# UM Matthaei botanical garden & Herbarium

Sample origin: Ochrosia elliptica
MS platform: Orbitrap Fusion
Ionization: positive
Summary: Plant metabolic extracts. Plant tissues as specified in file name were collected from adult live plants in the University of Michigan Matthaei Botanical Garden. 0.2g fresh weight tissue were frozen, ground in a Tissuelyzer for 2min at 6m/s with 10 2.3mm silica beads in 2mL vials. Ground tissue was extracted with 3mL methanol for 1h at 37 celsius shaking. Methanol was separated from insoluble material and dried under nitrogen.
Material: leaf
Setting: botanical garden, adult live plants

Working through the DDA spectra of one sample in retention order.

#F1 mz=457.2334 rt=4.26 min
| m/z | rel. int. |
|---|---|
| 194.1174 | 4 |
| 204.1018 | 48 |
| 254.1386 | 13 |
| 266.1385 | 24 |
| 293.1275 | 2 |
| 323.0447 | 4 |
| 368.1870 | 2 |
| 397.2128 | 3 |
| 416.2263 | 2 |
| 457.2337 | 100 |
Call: Ion C25H33N2O6+, likely [M+H]+ of C25H32N2O6; structure open. Likely class: Yohimbine alkaloids. Confidence 0.99.
Ranked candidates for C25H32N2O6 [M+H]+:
- 14% O-monoacetylseredine, COC(=O)C1C(OC(C)=O)CCC2CN3CCc4c([nH]c5cc(OC)c(OC)cc45)C3CC21 (in silico)
- 86% other
Peaks:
- 194.1174 C11H16NO2+
- 204.1018 C12H14NO2+
- 254.1386 C13H20NO4+
- 266.1385 C14H20NO4+ loss of C11H13NO2
- 293.1275 C18H17N2O2+ loss of C7H16O4
- 368.1870 C22H26NO4+ loss of C3H7NO2
- 397.2128 C23H29N2O4+ loss of C2H4O2
- 457.2337 C25H33N2O6+ (precursor)

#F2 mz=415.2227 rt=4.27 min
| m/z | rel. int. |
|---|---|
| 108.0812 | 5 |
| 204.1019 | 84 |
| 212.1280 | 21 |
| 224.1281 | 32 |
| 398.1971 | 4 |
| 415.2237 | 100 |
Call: Ion C23H31N2O5+, likely [M+H]+ of C23H30N2O5; structure open. Likely class: Corynanthean-type alkaloids. Confidence 0.99.
Ranked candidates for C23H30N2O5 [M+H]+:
- 10% Seredine, COC(=O)C1C(O)CCC2CN3CCc4c([nH]c5cc(OC)c(OC)cc45)C3CC21
- 9% CC=C1CN2CCc3c([nH]c4cc(OC)c(OC)cc34)C2CC1C(CO)C(=O)OC (in silico)
- 81% other
Peaks:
- 108.0812 C7H10N+
- 204.1019 C12H14NO2+
- 212.1280 C11H18NO3+
- 224.1281 C12H18NO3+ loss of C11H13NO2
- 398.1971 C23H28NO5+ loss of NH3
- 415.2237 C23H31N2O5+ (precursor)

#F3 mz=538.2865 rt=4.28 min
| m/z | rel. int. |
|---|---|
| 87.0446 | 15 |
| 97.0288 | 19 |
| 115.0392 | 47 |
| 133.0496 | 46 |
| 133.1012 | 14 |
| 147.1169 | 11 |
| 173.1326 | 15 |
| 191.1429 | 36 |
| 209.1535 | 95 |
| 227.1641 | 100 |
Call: Level 3: related to the [M+NH4]+ ion of a known compound, CC1CCC2(O1)C(C)(C)CC(OC1OC(COC3OCC(O)(CO)C3O)C(O)C(O)C1O)CC2(C)O, with -H2 (-2.0157 Da). Formula C24H40O12, [M+NH4]+. The scaffold is a hypothesis.
Peaks:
- 87.0446 C4H7O2+
- 97.0288 C5H5O2+
- 115.0392 C5H7O3+
- 133.0496 C5H9O4+
- 133.1012 C10H13+
- 173.1326 C13H17+
- 191.1429 C13H19O+
- 209.1535 C13H21O2+
- 227.1641 C13H23O3+

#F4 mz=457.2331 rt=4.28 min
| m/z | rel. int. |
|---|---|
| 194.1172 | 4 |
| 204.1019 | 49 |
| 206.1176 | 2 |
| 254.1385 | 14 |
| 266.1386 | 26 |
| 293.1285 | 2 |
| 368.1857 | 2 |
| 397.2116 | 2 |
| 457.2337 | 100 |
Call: Ion C25H33N2O6+, likely [M+H]+ of C25H32N2O6; structure open. Likely class: Yohimbine alkaloids. Confidence 1.00.
Ranked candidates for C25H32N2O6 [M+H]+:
- 14% O-monoacetylseredine, COC(=O)C1C(OC(C)=O)CCC2CN3CCc4c([nH]c5cc(OC)c(OC)cc45)C3CC21 (in silico)
- 86% other
Peaks:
- 194.1172 C11H16NO2+
- 204.1019 C12H14NO2+
- 254.1385 C13H20NO4+
- 266.1386 C14H20NO4+ loss of C11H13NO2
- 293.1285 C18H17N2O2+ loss of C7H16O4
- 397.2116 C23H29N2O4+ loss of C2H4O2
- 457.2337 C25H33N2O6+ (precursor)

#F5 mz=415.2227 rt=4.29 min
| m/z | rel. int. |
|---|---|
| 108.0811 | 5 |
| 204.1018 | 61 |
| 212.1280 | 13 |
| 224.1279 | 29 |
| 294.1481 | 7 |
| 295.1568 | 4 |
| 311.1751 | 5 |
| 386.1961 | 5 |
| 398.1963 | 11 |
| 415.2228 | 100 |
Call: Ion C23H31N2O5+, likely [M+H]+ of C23H30N2O5; structure open. Likely class: Corynanthean-type alkaloids. Confidence 0.97.
Ranked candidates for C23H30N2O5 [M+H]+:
- 10% Seredine, COC(=O)C1C(O)CCC2CN3CCc4c([nH]c5cc(OC)c(OC)cc45)C3CC21
- 9% CC=C1CN2CCc3c([nH]c4cc(OC)c(OC)cc34)C2CC1C(CO)C(=O)OC (in silico)
- 81% other
Peaks:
- 108.0811 C7H10N+
- 204.1018 C12H14NO2+
- 212.1280 C11H18NO3+
- 224.1279 C12H18NO3+ loss of C11H13NO2
- 294.1481 C19H20NO2+ loss of C4H11NO3
- 311.1751 C19H23N2O2+ loss of C4H8O3
- 386.1961 C22H28NO5+ loss of CH3N
- 398.1963 C23H28NO5+ loss of NH3
- 415.2228 C23H31N2O5+ (precursor)

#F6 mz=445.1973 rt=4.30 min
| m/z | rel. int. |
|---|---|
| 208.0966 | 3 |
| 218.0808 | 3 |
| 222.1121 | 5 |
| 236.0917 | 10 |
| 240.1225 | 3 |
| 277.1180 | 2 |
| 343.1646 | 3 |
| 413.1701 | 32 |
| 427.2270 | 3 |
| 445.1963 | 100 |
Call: Ion C23H29N2O7+, likely [M+H]+ of C23H28N2O7; structure open. Confidence 0.95.
Ranked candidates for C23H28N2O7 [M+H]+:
- 30% COC(=O)C1=COC(C)C2CN3CCC4(C(=O)N(O)c5cc(OC)c(OC)cc54)C3CC12
- 4% COC(=O)C1=COC(C)C2CN3CCC4(OC3CC12)C(=O)Nc1cc(OC)c(OC)cc14
- 66% other
Peaks:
- 208.0966 C11H14NO3+
- 218.0808 C12H12NO3+
- 222.1121 C12H16NO3+
- 236.0917 C12H14NO4+
- 240.1225 C12H18NO4+
- 277.1180 C14H17N2O4+ loss of C9H12O3
- 343.1646 C19H23N2O4+ loss of C4H6O3
- 413.1701 C22H25N2O6+ loss of CH4O
- 445.1963 C23H29N2O7+ (precursor)

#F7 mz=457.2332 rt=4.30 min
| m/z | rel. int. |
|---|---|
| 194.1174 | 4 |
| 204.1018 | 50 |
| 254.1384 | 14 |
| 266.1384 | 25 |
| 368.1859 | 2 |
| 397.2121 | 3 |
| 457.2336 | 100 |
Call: Ion C25H33N2O6+, likely [M+H]+ of C25H32N2O6; structure open. Likely class: Yohimbine alkaloids. Confidence 1.00.
Ranked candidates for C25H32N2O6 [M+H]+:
- 14% O-monoacetylseredine, COC(=O)C1C(OC(C)=O)CCC2CN3CCc4c([nH]c5cc(OC)c(OC)cc45)C3CC21 (in silico)
- 86% other
Peaks:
- 194.1174 C11H16NO2+
- 204.1018 C12H14NO2+
- 254.1384 C13H20NO4+
- 266.1384 C14H20NO4+ loss of C11H13NO2
- 397.2121 C23H29N2O4+ loss of C2H4O2
- 457.2336 C25H33N2O6+ (precursor)

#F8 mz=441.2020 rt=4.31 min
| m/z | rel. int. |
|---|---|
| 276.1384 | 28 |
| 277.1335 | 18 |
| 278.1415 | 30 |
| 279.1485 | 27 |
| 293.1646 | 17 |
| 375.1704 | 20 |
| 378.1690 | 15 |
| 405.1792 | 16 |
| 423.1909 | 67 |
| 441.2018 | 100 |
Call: Composition C24H29N2O6+; not identified further. Confidence 0.99.
Peaks:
- 276.1384 C19H18NO+ loss of C5H11NO5
- 277.1335 C18H17N2O+ loss of C6H12O5
- 278.1415 C18H18N2O+•
- 279.1485 C18H19N2O+ loss of C6H10O5
- 293.1646 C19H21N2O+ loss of C5H8O5
- 375.1704 C23H23N2O3+ loss of CH6O3
- 378.1690 C23H24NO4+ loss of CH5NO2
- 405.1792 C24H25N2O4+ loss of 2 H2O
- 423.1909 C24H27N2O5+ loss of H2O
- 441.2018 C24H29N2O6+ (precursor)

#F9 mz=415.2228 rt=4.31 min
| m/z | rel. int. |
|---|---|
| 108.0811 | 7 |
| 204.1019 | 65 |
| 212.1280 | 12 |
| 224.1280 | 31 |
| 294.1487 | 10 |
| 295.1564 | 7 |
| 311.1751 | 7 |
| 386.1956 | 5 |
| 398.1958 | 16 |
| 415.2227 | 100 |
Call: Ion C23H31N2O5+, likely [M+H]+ of C23H30N2O5; structure open. Likely class: Corynanthean-type alkaloids. Confidence 0.96.
Ranked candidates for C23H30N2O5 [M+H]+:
- 10% Seredine, COC(=O)C1C(O)CCC2CN3CCc4c([nH]c5cc(OC)c(OC)cc45)C3CC21
- 9% CC=C1CN2CCc3c([nH]c4cc(OC)c(OC)cc34)C2CC1C(CO)C(=O)OC (in silico)
- 81% other
Peaks:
- 108.0811 C7H10N+
- 204.1019 C12H14NO2+
- 212.1280 C11H18NO3+
- 224.1280 C12H18NO3+ loss of C11H13NO2
- 294.1487 C19H20NO2+ loss of C4H11NO3
- 295.1564 C19H21NO2+•
- 311.1751 C19H23N2O2+ loss of C4H8O3
- 386.1956 C22H28NO5+ loss of CH3N
- 398.1958 C23H28NO5+ loss of NH3
- 415.2227 C23H31N2O5+ (precursor)

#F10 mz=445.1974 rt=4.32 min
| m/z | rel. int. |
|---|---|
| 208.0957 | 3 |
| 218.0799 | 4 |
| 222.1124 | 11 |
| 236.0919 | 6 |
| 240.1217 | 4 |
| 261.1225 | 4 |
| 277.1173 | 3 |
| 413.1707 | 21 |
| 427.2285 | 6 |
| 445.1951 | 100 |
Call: Ion C23H29N2O7+, likely [M+H]+ of C23H28N2O7; structure open. Confidence 0.91.
Ranked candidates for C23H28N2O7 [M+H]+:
- 30% COC(=O)C1=COC(C)C2CN3CCC4(C(=O)N(O)c5cc(OC)c(OC)cc54)C3CC12
- 4% COC(=O)C1=COC(C)C2CN3CCC4(OC3CC12)C(=O)Nc1cc(OC)c(OC)cc14
- 66% other
Peaks:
- 222.1124 C12H16NO3+
- 236.0919 C12H14NO4+
- 261.1225 C14H17N2O3+ loss of C9H12O4
- 277.1173 C14H17N2O4+ loss of C9H12O3
- 413.1707 C22H25N2O6+ loss of CH4O
- 445.1951 C23H29N2O7+ (precursor)

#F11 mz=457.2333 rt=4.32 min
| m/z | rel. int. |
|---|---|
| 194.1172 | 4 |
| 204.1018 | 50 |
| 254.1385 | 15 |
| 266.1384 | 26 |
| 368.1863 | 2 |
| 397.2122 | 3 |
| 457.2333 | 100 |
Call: Ion C25H33N2O6+, likely [M+H]+ of C25H32N2O6; structure open. Likely class: Yohimbine alkaloids. Confidence 1.00.
Ranked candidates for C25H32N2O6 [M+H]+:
- 14% O-monoacetylseredine, COC(=O)C1C(OC(C)=O)CCC2CN3CCc4c([nH]c5cc(OC)c(OC)cc45)C3CC21 (in silico)
- 86% other
Peaks:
- 194.1172 C11H16NO2+
- 204.1018 C12H14NO2+
- 254.1385 C13H20NO4+
- 266.1384 C14H20NO4+ loss of C11H13NO2
- 397.2122 C23H29N2O4+ loss of C2H4O2
- 457.2333 C25H33N2O6+ (precursor)

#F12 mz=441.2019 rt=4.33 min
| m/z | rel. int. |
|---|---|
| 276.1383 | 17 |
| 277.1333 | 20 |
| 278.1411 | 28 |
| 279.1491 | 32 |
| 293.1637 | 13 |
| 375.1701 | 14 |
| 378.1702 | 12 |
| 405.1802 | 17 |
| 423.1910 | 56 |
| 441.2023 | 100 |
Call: Composition C24H29N2O6+; not identified further. Confidence 0.99.
Peaks:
- 276.1383 C19H18NO+ loss of C5H11NO5
- 277.1333 C18H17N2O+ loss of C6H12O5
- 278.1411 C18H18N2O+•
- 279.1491 C18H19N2O+ loss of C6H10O5
- 293.1637 C19H21N2O+ loss of C5H8O5
- 375.1701 C23H23N2O3+ loss of CH6O3
- 378.1702 C23H24NO4+ loss of CH5NO2
- 405.1802 C24H25N2O4+ loss of 2 H2O
- 423.1910 C24H27N2O5+ loss of H2O
- 441.2023 C24H29N2O6+ (precursor)

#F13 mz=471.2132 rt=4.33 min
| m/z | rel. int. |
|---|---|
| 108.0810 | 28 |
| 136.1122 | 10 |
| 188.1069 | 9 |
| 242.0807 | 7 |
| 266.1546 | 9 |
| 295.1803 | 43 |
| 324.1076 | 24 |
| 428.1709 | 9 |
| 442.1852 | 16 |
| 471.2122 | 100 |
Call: Ion C25H31N2O7+, likely [M+H]+ of C25H30N2O7; structure open. Confidence 0.92.
Peaks:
- 108.0810 C7H10N+
- 136.1122 C9H14N+
- 188.1069 C12H14NO+
- 242.0807 C14H12NO3+
- 266.1546 C18H20NO+
- 295.1803 C19H23N2O+ loss of C6H8O6
- 324.1076 C15H18NO7+ loss of C10H13N
- 428.1709 C23H26NO7+ loss of C2H5N
- 442.1852 C24H28NO7+ loss of CH3N
- 471.2122 C25H31N2O7+ (precursor)

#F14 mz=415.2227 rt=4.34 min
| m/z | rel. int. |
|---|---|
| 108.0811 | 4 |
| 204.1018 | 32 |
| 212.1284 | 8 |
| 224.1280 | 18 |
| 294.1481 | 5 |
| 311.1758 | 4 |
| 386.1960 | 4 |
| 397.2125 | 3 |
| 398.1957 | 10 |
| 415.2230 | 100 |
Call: Composition C23H31N2O5+; not identified further. Likely class: Corynanthean-type alkaloids. Confidence 1.00.
Peaks:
- 108.0811 C7H10N+
- 204.1018 C12H14NO2+
- 212.1284 C11H18NO3+
- 224.1280 C12H18NO3+ loss of C11H13NO2
- 294.1481 C19H20NO2+ loss of C4H11NO3
- 311.1758 C19H23N2O2+ loss of C4H8O3
- 386.1960 C22H28NO5+ loss of CH3N
- 397.2125 C23H29N2O4+ loss of H2O
- 398.1957 C23H28NO5+ loss of NH3
- 415.2230 C23H31N2O5+ (precursor)

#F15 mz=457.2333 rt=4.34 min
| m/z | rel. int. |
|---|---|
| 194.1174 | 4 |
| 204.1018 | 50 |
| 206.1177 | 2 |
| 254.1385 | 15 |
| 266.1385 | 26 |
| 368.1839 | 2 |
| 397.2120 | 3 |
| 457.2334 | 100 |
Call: Ion C25H33N2O6+, likely [M+H]+ of C25H32N2O6; structure open. Likely class: Yohimbine alkaloids. Confidence 1.00.
Ranked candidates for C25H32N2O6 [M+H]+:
- 14% O-monoacetylseredine, COC(=O)C1C(OC(C)=O)CCC2CN3CCc4c([nH]c5cc(OC)c(OC)cc45)C3CC21 (in silico)
- 86% other
Peaks:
- 194.1174 C11H16NO2+
- 204.1018 C12H14NO2+
- 206.1177 C12H16NO2+
- 254.1385 C13H20NO4+
- 266.1385 C14H20NO4+ loss of C11H13NO2
- 397.2120 C23H29N2O4+ loss of C2H4O2
- 457.2334 C25H33N2O6+ (precursor)

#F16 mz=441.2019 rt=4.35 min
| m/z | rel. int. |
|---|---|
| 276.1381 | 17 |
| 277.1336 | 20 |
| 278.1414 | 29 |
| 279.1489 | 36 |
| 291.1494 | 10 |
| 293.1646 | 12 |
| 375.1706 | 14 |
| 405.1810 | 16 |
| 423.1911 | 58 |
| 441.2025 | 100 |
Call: Composition C24H29N2O6+; not identified further. Confidence 0.99.
Peaks:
- 276.1381 C19H18NO+ loss of C5H11NO5
- 277.1336 C18H17N2O+ loss of C6H12O5
- 278.1414 C18H18N2O+•
- 279.1489 C18H19N2O+ loss of C6H10O5
- 291.1494 C19H19N2O+ loss of C5H10O5
- 293.1646 C19H21N2O+ loss of C5H8O5
- 375.1706 C23H23N2O3+ loss of CH6O3
- 405.1810 C24H25N2O4+ loss of 2 H2O
- 423.1911 C24H27N2O5+ loss of H2O
- 441.2025 C24H29N2O6+ (precursor)

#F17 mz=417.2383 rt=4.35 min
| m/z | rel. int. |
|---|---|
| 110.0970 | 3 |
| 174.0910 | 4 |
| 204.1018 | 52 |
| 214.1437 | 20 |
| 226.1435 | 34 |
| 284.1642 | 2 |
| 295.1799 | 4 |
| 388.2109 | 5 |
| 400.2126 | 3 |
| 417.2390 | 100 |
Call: Ion C23H33N2O5+, likely [M+H]+ of C23H32N2O5; structure open. Likely class: Corynanthean-type alkaloids. Confidence 0.99.
Ranked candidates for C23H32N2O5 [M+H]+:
- 15% CCC1CN2CCc3c([nH]c4cc(OC)c(OC)cc34)C2CC1C(CO)C(=O)OC (in silico)
- 85% other
Peaks:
- 110.0970 C7H12N+
- 174.0910 C11H12NO+
- 204.1018 C12H14NO2+
- 214.1437 C11H20NO3+
- 226.1435 C12H20NO3+ loss of C11H13NO2
- 284.1642 C18H22NO2+ loss of C5H11NO3
- 295.1799 C19H23N2O+ loss of C4H10O4
- 388.2109 C22H30NO5+ loss of CH3N
- 400.2126 C23H30NO5+ loss of NH3
- 417.2390 C23H33N2O5+ (precursor)

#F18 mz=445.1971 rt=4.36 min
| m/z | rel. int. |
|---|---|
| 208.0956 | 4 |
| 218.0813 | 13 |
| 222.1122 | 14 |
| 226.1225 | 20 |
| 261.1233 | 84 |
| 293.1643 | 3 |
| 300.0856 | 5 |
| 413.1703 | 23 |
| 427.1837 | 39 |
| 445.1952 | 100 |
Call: Ion C23H29N2O7+, likely [M+H]+ of C23H28N2O7; structure open. Confidence 0.96.
Ranked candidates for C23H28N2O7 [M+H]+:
- 26% COC(=O)C1=COC(C)C2CN3CCC4(C(=O)N(O)c5cc(OC)c(OC)cc54)C3CC12
- 3% COC(=O)C1=COC(C)C2CN3CCC4(OC3CC12)C(=O)Nc1cc(OC)c(OC)cc14
- 71% other
Peaks:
- 218.0813 C12H12NO3+
- 222.1122 C12H16NO3+
- 226.1225 C15H16NO+
- 261.1233 C14H17N2O3+ loss of C9H12O4
- 293.1643 C19H21N2O+ loss of C4H8O6
- 300.0856 C16H14NO5+ loss of C7H15NO2
- 413.1703 C22H25N2O6+ loss of CH4O
- 445.1952 C23H29N2O7+ (precursor)

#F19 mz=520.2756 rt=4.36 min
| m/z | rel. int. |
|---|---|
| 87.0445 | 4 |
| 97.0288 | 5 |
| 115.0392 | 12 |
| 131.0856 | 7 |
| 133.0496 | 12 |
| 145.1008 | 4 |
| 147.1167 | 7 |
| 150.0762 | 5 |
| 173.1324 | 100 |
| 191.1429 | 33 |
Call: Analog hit: a known compound | CC(C=CC1(O)C(C)CC(=O)CC1(C)C)OC1OC(COC2OCC(O)C(O)C2O)C(O)C(O)C1O | [M+NH4]+ | delta -18.0106 | -H2O. Ion formula C24H42NO11+. The link is tentative.
Peaks:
- 87.0445 C4H7O2+
- 97.0288 C5H5O2+
- 115.0392 C5H7O3+
- 133.0496 C5H9O4+
- 173.1324 C13H17+
- 191.1429 C13H19O+

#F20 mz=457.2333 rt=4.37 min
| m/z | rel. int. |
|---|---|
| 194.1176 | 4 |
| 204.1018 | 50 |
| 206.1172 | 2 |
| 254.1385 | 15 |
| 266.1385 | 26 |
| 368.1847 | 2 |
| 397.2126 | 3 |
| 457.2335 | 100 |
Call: Ion C25H33N2O6+, likely [M+H]+ of C25H32N2O6; structure open. Likely class: Yohimbine alkaloids. Confidence 1.00.
Ranked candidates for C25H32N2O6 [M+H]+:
- 14% O-monoacetylseredine, COC(=O)C1C(OC(C)=O)CCC2CN3CCc4c([nH]c5cc(OC)c(OC)cc45)C3CC21 (in silico)
- 86% other
Peaks:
- 194.1176 C11H16NO2+
- 204.1018 C12H14NO2+
- 254.1385 C13H20NO4+
- 266.1385 C14H20NO4+ loss of C11H13NO2
- 397.2126 C23H29N2O4+ loss of C2H4O2
- 457.2335 C25H33N2O6+ (precursor)

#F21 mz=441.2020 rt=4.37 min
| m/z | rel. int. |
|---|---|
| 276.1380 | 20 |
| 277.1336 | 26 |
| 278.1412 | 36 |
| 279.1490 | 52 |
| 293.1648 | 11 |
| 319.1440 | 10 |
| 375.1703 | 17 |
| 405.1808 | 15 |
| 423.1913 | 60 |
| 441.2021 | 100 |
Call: Composition C24H29N2O6+; not identified further. Confidence 0.99.
Peaks:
- 276.1380 C19H18NO+ loss of C5H11NO5
- 277.1336 C18H17N2O+ loss of C6H12O5
- 278.1412 C18H18N2O+•
- 279.1490 C18H19N2O+ loss of C6H10O5
- 293.1648 C19H21N2O+ loss of C5H8O5
- 319.1440 C20H19N2O2+ loss of C4H10O4
- 375.1703 C23H23N2O3+ loss of CH6O3
- 405.1808 C24H25N2O4+ loss of 2 H2O
- 423.1913 C24H27N2O5+ loss of H2O
- 441.2021 C24H29N2O6+ (precursor)

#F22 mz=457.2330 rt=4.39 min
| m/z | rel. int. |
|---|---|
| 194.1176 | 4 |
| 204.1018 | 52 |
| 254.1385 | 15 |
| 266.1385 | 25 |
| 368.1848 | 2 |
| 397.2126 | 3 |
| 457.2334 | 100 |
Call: Ion C25H33N2O6+, likely [M+H]+ of C25H32N2O6; structure open. Likely class: Yohimbine alkaloids. Confidence 1.00.
Ranked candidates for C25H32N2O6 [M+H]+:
- 14% O-monoacetylseredine, COC(=O)C1C(OC(C)=O)CCC2CN3CCc4c([nH]c5cc(OC)c(OC)cc45)C3CC21 (in silico)
- 86% other
Peaks:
- 194.1176 C11H16NO2+
- 204.1018 C12H14NO2+
- 254.1385 C13H20NO4+
- 266.1385 C14H20NO4+ loss of C11H13NO2
- 368.1848 C22H26NO4+ loss of C3H7NO2
- 397.2126 C23H29N2O4+ loss of C2H4O2
- 457.2334 C25H33N2O6+ (precursor)

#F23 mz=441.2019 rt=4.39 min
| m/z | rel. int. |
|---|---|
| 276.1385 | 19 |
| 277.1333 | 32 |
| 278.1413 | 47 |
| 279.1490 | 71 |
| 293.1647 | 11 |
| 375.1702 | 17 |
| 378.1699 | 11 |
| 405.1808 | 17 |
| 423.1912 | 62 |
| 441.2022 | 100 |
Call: Composition C24H29N2O6+; not identified further. Confidence 0.99.
Peaks:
- 276.1385 C19H18NO+ loss of C5H11NO5
- 277.1333 C18H17N2O+ loss of C6H12O5
- 278.1413 C18H18N2O+•
- 279.1490 C18H19N2O+ loss of C6H10O5
- 293.1647 C19H21N2O+ loss of C5H8O5
- 375.1702 C23H23N2O3+ loss of CH6O3
- 378.1699 C23H24NO4+ loss of CH5NO2
- 405.1808 C24H25N2O4+ loss of 2 H2O
- 423.1912 C24H27N2O5+ loss of H2O
- 441.2022 C24H29N2O6+ (precursor)

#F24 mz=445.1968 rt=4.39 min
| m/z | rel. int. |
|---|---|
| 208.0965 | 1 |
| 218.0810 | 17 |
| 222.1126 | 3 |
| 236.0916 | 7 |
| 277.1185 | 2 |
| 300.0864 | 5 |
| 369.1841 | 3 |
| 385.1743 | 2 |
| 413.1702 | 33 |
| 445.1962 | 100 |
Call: Ion C23H29N2O7+, likely [M+H]+ of C23H28N2O7; structure open. Confidence 0.95.
Ranked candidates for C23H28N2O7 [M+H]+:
- 30% COC(=O)C1=COC(C)C2CN3CCC4(C(=O)N(O)c5cc(OC)c(OC)cc54)C3CC12
- 4% COC(=O)C1=COC(C)C2CN3CCC4(OC3CC12)C(=O)Nc1cc(OC)c(OC)cc14
- 66% other
Peaks:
- 208.0965 C11H14NO3+
- 218.0810 C12H12NO3+
- 222.1126 C12H16NO3+
- 236.0916 C12H14NO4+
- 277.1185 C14H17N2O4+ loss of C9H12O3
- 300.0864 C16H14NO5+ loss of C7H15NO2
- 385.1743 C21H25N2O5+ loss of C2H4O2
- 413.1702 C22H25N2O6+ loss of CH4O
- 445.1962 C23H29N2O7+ (precursor)

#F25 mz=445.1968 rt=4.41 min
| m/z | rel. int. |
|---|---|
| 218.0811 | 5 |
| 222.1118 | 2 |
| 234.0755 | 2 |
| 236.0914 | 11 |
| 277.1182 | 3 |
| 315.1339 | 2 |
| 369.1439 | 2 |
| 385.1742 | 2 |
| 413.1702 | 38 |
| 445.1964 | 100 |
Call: Ion C23H29N2O7+, likely [M+H]+ of C23H28N2O7; structure open. Confidence 0.96.
Ranked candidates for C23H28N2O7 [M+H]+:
- 30% COC(=O)C1=COC(C)C2CN3CCC4(C(=O)N(O)c5cc(OC)c(OC)cc54)C3CC12
- 4% COC(=O)C1=COC(C)C2CN3CCC4(OC3CC12)C(=O)Nc1cc(OC)c(OC)cc14
- 66% other
Peaks:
- 218.0811 C12H12NO3+
- 222.1118 C12H16NO3+
- 234.0755 C12H12NO4+
- 236.0914 C12H14NO4+
- 277.1182 C14H17N2O4+ loss of C9H12O3
- 315.1339 C17H19N2O4+ loss of C6H10O3
- 369.1439 C20H21N2O5+ loss of C3H8O2
- 385.1742 C21H25N2O5+ loss of C2H4O2
- 413.1702 C22H25N2O6+ loss of CH4O
- 445.1964 C23H29N2O7+ (precursor)

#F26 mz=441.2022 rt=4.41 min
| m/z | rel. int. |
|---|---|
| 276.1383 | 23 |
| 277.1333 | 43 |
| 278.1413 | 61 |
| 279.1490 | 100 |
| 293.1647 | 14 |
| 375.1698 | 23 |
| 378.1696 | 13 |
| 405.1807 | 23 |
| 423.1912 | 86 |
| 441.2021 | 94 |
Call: Composition C24H29N2O6+; not identified further. Confidence 0.99.
Peaks:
- 276.1383 C19H18NO+ loss of C5H11NO5
- 277.1333 C18H17N2O+ loss of C6H12O5
- 278.1413 C18H18N2O+•
- 279.1490 C18H19N2O+ loss of C6H10O5
- 293.1647 C19H21N2O+ loss of C5H8O5
- 375.1698 C23H23N2O3+ loss of CH6O3
- 378.1696 C23H24NO4+ loss of CH5NO2
- 405.1807 C24H25N2O4+ loss of 2 H2O
- 423.1912 C24H27N2O5+ loss of H2O
- 441.2021 C24H29N2O6+ (precursor)

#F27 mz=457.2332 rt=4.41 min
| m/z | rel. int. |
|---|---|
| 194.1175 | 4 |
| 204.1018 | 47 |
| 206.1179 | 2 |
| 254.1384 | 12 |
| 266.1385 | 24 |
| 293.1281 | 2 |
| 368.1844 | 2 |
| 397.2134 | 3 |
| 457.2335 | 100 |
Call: Ion C25H33N2O6+, likely [M+H]+ of C25H32N2O6; structure open. Likely class: Yohimbine alkaloids. Confidence 1.00.
Ranked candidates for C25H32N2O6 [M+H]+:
- 14% O-monoacetylseredine, COC(=O)C1C(OC(C)=O)CCC2CN3CCc4c([nH]c5cc(OC)c(OC)cc45)C3CC21 (in silico)
- 86% other
Peaks:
- 194.1175 C11H16NO2+
- 204.1018 C12H14NO2+
- 254.1384 C13H20NO4+
- 266.1385 C14H20NO4+ loss of C11H13NO2
- 293.1281 C18H17N2O2+ loss of C7H16O4
- 368.1844 C22H26NO4+ loss of C3H7NO2
- 397.2134 C23H29N2O4+ loss of C2H4O2
- 457.2335 C25H33N2O6+ (precursor)

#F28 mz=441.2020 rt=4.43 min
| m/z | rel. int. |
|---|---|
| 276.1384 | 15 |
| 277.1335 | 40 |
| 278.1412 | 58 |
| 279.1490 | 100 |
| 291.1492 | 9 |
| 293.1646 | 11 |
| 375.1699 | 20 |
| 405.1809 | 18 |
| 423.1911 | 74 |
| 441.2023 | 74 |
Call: Composition C24H29N2O6+; not identified further. Confidence 0.99.
Peaks:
- 276.1384 C19H18NO+ loss of C5H11NO5
- 277.1335 C18H17N2O+ loss of C6H12O5
- 278.1412 C18H18N2O+•
- 279.1490 C18H19N2O+ loss of C6H10O5
- 291.1492 C19H19N2O+ loss of C5H10O5
- 293.1646 C19H21N2O+ loss of C5H8O5
- 375.1699 C23H23N2O3+ loss of CH6O3
- 405.1809 C24H25N2O4+ loss of 2 H2O
- 423.1911 C24H27N2O5+ loss of H2O
- 441.2023 C24H29N2O6+ (precursor)

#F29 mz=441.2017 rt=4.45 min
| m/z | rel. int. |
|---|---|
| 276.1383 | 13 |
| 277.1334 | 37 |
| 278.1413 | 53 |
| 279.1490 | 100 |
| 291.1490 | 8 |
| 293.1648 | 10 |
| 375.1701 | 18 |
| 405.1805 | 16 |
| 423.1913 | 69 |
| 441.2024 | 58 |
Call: Composition C24H29N2O6+; not identified further. Confidence 0.99.
Peaks:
- 276.1383 C19H18NO+ loss of C5H11NO5
- 277.1334 C18H17N2O+ loss of C6H12O5
- 278.1413 C18H18N2O+•
- 279.1490 C18H19N2O+ loss of C6H10O5
- 291.1490 C19H19N2O+ loss of C5H10O5
- 293.1648 C19H21N2O+ loss of C5H8O5
- 375.1701 C23H23N2O3+ loss of CH6O3
- 405.1805 C24H25N2O4+ loss of 2 H2O
- 423.1913 C24H27N2O5+ loss of H2O
- 441.2024 C24H29N2O6+ (precursor)

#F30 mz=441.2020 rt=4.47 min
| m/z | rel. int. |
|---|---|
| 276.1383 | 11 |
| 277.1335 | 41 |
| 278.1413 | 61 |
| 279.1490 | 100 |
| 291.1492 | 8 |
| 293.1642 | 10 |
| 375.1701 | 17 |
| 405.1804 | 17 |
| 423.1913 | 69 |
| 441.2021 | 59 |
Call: Composition C24H29N2O6+; not identified further. Confidence 0.99.
Peaks:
- 276.1383 C19H18NO+ loss of C5H11NO5
- 277.1335 C18H17N2O+ loss of C6H12O5
- 278.1413 C18H18N2O+•
- 279.1490 C18H19N2O+ loss of C6H10O5
- 291.1492 C19H19N2O+ loss of C5H10O5
- 293.1642 C19H21N2O+ loss of C5H8O5
- 375.1701 C23H23N2O3+ loss of CH6O3
- 405.1804 C24H25N2O4+ loss of 2 H2O
- 423.1913 C24H27N2O5+ loss of H2O
- 441.2021 C24H29N2O6+ (precursor)

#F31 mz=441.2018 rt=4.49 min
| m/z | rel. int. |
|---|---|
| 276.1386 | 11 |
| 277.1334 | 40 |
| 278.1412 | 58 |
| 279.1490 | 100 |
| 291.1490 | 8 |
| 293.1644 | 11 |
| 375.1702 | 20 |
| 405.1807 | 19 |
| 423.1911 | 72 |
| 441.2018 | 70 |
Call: Composition C24H29N2O6+; not identified further. Confidence 0.99.
Peaks:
- 276.1386 C19H18NO+ loss of C5H11NO5
- 277.1334 C18H17N2O+ loss of C6H12O5
- 278.1412 C18H18N2O+•
- 279.1490 C18H19N2O+ loss of C6H10O5
- 291.1490 C19H19N2O+ loss of C5H10O5
- 293.1644 C19H21N2O+ loss of C5H8O5
- 375.1702 C23H23N2O3+ loss of CH6O3
- 405.1807 C24H25N2O4+ loss of 2 H2O
- 423.1911 C24H27N2O5+ loss of H2O
- 441.2018 C24H29N2O6+ (precursor)

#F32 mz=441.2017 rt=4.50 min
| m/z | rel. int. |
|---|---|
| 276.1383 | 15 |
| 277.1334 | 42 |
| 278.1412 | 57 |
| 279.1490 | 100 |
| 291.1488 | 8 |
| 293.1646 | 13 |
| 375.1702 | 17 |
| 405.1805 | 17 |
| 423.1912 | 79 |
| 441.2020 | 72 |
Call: Composition C24H29N2O6+; not identified further. Confidence 0.99.
Peaks:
- 276.1383 C19H18NO+ loss of C5H11NO5
- 277.1334 C18H17N2O+ loss of C6H12O5
- 278.1412 C18H18N2O+•
- 279.1490 C18H19N2O+ loss of C6H10O5
- 291.1488 C19H19N2O+ loss of C5H10O5
- 293.1646 C19H21N2O+ loss of C5H8O5
- 375.1702 C23H23N2O3+ loss of CH6O3
- 405.1805 C24H25N2O4+ loss of 2 H2O
- 423.1912 C24H27N2O5+ loss of H2O
- 441.2020 C24H29N2O6+ (precursor)

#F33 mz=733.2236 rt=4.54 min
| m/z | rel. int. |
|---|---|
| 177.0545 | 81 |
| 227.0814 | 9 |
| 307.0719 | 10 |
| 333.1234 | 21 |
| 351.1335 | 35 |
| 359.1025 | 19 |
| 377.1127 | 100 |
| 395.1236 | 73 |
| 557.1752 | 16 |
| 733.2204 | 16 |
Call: Ion C37H37N2O14+, likely [M+H]+ of C37H36N2O14; structure open. Confidence 0.90.
Ranked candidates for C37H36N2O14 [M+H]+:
- 13% C=CC1C(OC2OC(COC(=O)C=Cc3ccc(O)c(OC)c3)C(O)C(O)C2O)OC=C(C(=O)O)C1Cc1nc(C(=O)O)cc2c1[nH]c1ccccc12 (in silico)
- 3% C=CC1C(OC2OC(COC(=O)C=Cc3ccc(O)c(OC)c3)C(O)C(O)C2O)OC=C(C(=O)O)C1C=C1c2[nH]c3ccccc3c2C(=O)C(=O)N1C (in silico)
- 84% other
Peaks:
- 177.0545 C10H9O3+
- 227.0814 C13H11N2O2+
- 307.0719 C17H11N2O4+
- 333.1234 C20H17N2O3+
- 351.1335 C20H19N2O4+
- 359.1025 C21H15N2O4+
- 377.1127 C21H17N2O5+
- 395.1236 C21H19N2O6+
- 557.1752 C27H29N2O11+ loss of C10H8O3
- 733.2204 C37H37N2O14+ (precursor)

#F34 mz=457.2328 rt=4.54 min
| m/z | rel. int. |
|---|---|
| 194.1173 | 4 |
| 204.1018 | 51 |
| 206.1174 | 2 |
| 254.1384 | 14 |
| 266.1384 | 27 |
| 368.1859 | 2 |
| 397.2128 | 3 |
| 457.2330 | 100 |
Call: Ion C25H33N2O6+, likely [M+H]+ of C25H32N2O6; structure open. Likely class: Yohimbine alkaloids. Confidence 1.00.
Ranked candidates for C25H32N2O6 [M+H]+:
- 14% O-monoacetylseredine, COC(=O)C1C(OC(C)=O)CCC2CN3CCc4c([nH]c5cc(OC)c(OC)cc45)C3CC21 (in silico)
- 86% other
Peaks:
- 194.1173 C11H16NO2+
- 204.1018 C12H14NO2+
- 206.1174 C12H16NO2+
- 254.1384 C13H20NO4+
- 266.1384 C14H20NO4+ loss of C11H13NO2
- 397.2128 C23H29N2O4+ loss of C2H4O2
- 457.2330 C25H33N2O6+ (precursor)

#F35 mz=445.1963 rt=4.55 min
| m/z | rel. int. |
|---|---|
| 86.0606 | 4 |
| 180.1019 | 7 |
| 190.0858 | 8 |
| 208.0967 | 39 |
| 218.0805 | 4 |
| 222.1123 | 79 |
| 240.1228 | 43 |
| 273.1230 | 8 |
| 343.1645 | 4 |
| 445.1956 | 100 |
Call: Ion C23H29N2O7+, likely [M+H]+ of C23H28N2O7; structure open. Confidence 0.90.
Ranked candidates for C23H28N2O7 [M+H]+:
- 25% COC(=O)C1=COC(C)C2CN3CCC4(OC3CC12)C(=O)Nc1cc(OC)c(OC)cc14
- 20% COC(=O)C1=COC(C)C2CN3CCC(=O)c4cc(OC)c(OC)cc4NC(=O)C3CC12
- 55% other
Peaks:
- 86.0606 C4H8NO+
- 180.1019 C10H14NO2+
- 190.0858 C11H12NO2+
- 208.0967 C11H14NO3+
- 218.0805 C12H12NO3+
- 222.1123 C12H16NO3+
- 240.1228 C12H18NO4+
- 273.1230 C15H17N2O3+ loss of C8H12O4
- 343.1645 C19H23N2O4+ loss of C4H6O3
- 445.1956 C23H29N2O7+ (precursor)

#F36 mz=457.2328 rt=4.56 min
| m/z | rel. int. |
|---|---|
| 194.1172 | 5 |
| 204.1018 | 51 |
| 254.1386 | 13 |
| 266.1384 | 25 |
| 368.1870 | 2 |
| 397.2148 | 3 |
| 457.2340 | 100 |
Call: Ion C25H33N2O6+, likely [M+H]+ of C25H32N2O6; structure open. Likely class: Yohimbine alkaloids. Confidence 1.00.
Ranked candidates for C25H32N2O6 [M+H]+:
- 14% O-monoacetylseredine, COC(=O)C1C(OC(C)=O)CCC2CN3CCc4c([nH]c5cc(OC)c(OC)cc45)C3CC21 (in silico)
- 86% other
Peaks:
- 194.1172 C11H16NO2+
- 204.1018 C12H14NO2+
- 254.1386 C13H20NO4+
- 266.1384 C14H20NO4+ loss of C11H13NO2
- 457.2340 C25H33N2O6+ (precursor)

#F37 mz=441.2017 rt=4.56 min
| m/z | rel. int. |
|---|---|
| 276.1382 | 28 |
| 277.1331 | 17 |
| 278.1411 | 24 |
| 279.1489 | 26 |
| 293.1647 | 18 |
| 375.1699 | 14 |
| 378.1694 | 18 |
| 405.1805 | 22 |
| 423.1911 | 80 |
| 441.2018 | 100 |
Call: Composition C24H29N2O6+; not identified further. Confidence 0.99.
Peaks:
- 276.1382 C19H18NO+ loss of C5H11NO5
- 277.1331 C18H17N2O+ loss of C6H12O5
- 278.1411 C18H18N2O+•
- 279.1489 C18H19N2O+ loss of C6H10O5
- 293.1647 C19H21N2O+ loss of C5H8O5
- 375.1699 C23H23N2O3+ loss of CH6O3
- 378.1694 C23H24NO4+ loss of CH5NO2
- 405.1805 C24H25N2O4+ loss of 2 H2O
- 423.1911 C24H27N2O5+ loss of H2O
- 441.2018 C24H29N2O6+ (precursor)

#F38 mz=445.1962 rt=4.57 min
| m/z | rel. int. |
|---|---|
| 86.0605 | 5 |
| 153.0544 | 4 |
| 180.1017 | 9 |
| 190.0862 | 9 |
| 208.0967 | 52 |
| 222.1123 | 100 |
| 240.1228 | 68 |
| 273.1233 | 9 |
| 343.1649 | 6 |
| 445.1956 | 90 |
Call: Ion C23H29N2O7+, likely [M+H]+ of C23H28N2O7; structure open. Confidence 0.90.
Ranked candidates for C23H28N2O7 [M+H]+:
- 25% COC(=O)C1=COC(C)C2CN3CCC4(OC3CC12)C(=O)Nc1cc(OC)c(OC)cc14
- 20% COC(=O)C1=COC(C)C2CN3CCC(=O)c4cc(OC)c(OC)cc4NC(=O)C3CC12
- 55% other
Peaks:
- 86.0605 C4H8NO+
- 153.0544 C8H9O3+
- 180.1017 C10H14NO2+
- 190.0862 C11H12NO2+
- 208.0967 C11H14NO3+
- 222.1123 C12H16NO3+
- 240.1228 C12H18NO4+
- 273.1233 C15H17N2O3+ loss of C8H12O4
- 343.1649 C19H23N2O4+ loss of C4H6O3
- 445.1956 C23H29N2O7+ (precursor)
